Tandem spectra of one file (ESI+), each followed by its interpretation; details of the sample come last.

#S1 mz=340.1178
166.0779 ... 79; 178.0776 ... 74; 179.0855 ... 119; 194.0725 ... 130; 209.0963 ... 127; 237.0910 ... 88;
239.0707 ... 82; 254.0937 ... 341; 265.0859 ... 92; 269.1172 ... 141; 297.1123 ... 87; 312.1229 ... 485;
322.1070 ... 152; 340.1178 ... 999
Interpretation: Composition C19H18NO5+; not identified further. Estimated probability 0.99. Energy setting: 27.5.

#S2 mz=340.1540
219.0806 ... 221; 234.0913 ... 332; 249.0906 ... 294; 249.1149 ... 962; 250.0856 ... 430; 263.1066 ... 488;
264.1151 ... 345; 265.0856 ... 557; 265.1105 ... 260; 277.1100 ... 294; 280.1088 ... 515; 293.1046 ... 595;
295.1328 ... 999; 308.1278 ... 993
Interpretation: Composition C20H22NO4+; not identified further. Estimated probability 1.00. Energy setting: 27.5.

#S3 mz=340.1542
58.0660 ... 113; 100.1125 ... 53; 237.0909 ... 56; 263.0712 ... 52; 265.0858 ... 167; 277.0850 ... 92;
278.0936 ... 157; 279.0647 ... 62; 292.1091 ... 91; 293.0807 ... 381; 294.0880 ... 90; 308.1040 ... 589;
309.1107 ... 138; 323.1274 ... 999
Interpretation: Composition C20H22NO4+; not identified further. Estimated probability 0.99. Energy setting: 27.5.

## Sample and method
Source given for the study: Liriodendron chinense
Acquired on: Q Exactive
Dataset: Reference metabolome of Liriodendron chinense, several tissues, redundant spectra removed
